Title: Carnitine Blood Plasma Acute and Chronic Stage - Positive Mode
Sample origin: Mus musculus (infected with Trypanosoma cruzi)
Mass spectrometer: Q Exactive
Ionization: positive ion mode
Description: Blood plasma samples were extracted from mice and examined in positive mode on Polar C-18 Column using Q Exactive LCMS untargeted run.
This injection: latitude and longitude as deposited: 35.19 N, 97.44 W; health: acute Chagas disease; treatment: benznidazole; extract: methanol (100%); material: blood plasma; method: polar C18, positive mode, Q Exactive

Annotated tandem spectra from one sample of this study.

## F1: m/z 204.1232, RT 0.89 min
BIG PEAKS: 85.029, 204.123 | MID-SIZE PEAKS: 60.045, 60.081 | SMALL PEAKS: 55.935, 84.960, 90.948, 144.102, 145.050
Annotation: The ion is C9H18NO4+. Class: Carboxylic acids and derivatives. (p = 1.00).
Annotated peaks: 60.045 C2H6NO+; 60.081 C3H10N+; 85.029 C4H5O2+; 145.050 C6H9O4+; 204.123 precursor

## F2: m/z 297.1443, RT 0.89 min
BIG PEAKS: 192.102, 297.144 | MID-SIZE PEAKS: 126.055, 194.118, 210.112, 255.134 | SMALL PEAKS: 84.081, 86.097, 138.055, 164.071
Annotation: Likely formula C14H20N2O5 ([M+H]+, ion C14H21N2O5+). Class: Carboxylic acids and derivatives. (p = 0.98).
Annotated peaks: 84.081 C5H10N+; 86.097 C5H12N+; 126.055 C6H8NO2+; 138.055 C7H8NO2+; 164.071 C9H10NO2+; 192.102 C11H14NO2+; 194.118 C11H16NO2+; 210.112 C11H16NO3+; 255.134 C12H19N2O4+; 297.144 precursor
Possible structures for C14H20N2O5 [M+H]+ (probability): CC(=O)NC(CCCCn1cc(O)c(=O)cc1C)C(=O)O (in silico), p=7%; CC(=O)NC(CCCCn1ccc(=O)c(O)c1C)C(=O)O (in silico), p=5%; CC(=O)NC(CCCCNCC(=O)c1ccco1)C(=O)O (in silico), p=4%; not listed, p=84%

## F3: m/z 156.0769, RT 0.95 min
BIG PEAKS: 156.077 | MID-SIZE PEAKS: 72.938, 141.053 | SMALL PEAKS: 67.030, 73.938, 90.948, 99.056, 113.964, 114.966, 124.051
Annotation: Likely formula C6H9N3O2 ([M+H]+, ion C6H10N3O2+). (p = 0.94).
Annotated peaks: 67.030 C3H3N2+; 99.056 C4H7N2O+; 124.051 C5H6N3O+; 141.053 C5H7N3O2+•; 156.077 precursor
Possible structures for C6H9N3O2 [M+H]+ (probability): 4-Amino-2,6-dimethoxypyrimidine, COc1cc(N)nc(OC)n1, p=27%; 4-amino-6-methoxy-1-methylpyrimidin-2-one, COc1cc(N)nc(=O)n1C, p=7%; 6-amino-2-methoxy-3-methylpyrimidin-4-one, COc1nc(N)cc(=O)n1C, p=5%; not listed, p=61%

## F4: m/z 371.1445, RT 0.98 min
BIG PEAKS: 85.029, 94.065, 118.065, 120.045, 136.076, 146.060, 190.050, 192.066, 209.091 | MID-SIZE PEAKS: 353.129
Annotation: Likely formula C16H22N2O8 ([M+H]+, ion C16H23N2O8+). Class: Organooxygen compounds. (p = 0.98).
Annotated peaks: 85.029 C4H5O2+; 94.065 C6H8N+; 118.065 C8H8N+; 120.045 C7H6NO+; 136.076 C8H10NO+; 146.060 C9H8NO+; 190.050 C10H8NO3+; 192.066 C10H10NO3+
Possible structures for C16H22N2O8 [M+H]+ (probability): NC(CC(=O)c1ccccc1NC1OC(CO)C(O)C(O)C1O)C(=O)O, p=19%; Nc1ccccc1C(=O)CC(NC1OC(CO)C(O)C(O)C1O)C(=O)O (in silico), p=9%; Nc1ccccc1C(=O)CC(NCC(=O)C(O)C(O)C(O)CO)C(=O)O (in silico), p=3%; not listed, p=69%

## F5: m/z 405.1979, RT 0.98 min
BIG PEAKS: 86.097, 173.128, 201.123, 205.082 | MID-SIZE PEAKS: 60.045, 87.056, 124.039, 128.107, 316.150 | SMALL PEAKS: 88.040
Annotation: Likely formula C16H28N4O8 ([M+H]+, ion C16H29N4O8+). Class: Polypeptides. (p = 1.00).
Annotated peaks: 60.045 C2H6NO+; 86.097 C5H12N+; 87.056 C3H7N2O+; 88.040 C3H6NO2+; 124.039 C6H6NO2+; 128.107 C7H14NO+; 173.128 C8H17N2O2+; 201.123 C9H17N2O3+; 205.082 C7H13N2O5+; 316.150 C13H22N3O6+
Possible structures for C16H28N4O8 [M+H]+ (probability): CC(C)CC(NC(=O)C(N)CO)C(=O)NC(CC(=O)O)C(=O)NC(C)C(=O)O (in silico), p=17%; not listed, p=83%

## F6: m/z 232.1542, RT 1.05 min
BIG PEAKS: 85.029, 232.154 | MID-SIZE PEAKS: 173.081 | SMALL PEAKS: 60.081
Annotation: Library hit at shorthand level: CAR 4:0 | C11H22NO4 | [M]+. (acylcarnitine).
Annotated peaks: 60.081 C3H10N+; 85.029 C4H5O2+; 173.081 C8H13O4+; 232.154 precursor

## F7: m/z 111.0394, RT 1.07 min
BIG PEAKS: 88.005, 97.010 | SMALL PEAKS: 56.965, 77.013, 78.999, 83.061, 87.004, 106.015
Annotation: Unassigned.

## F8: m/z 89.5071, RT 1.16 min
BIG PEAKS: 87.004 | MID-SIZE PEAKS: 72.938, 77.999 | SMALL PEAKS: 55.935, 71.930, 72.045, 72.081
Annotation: Unknown.
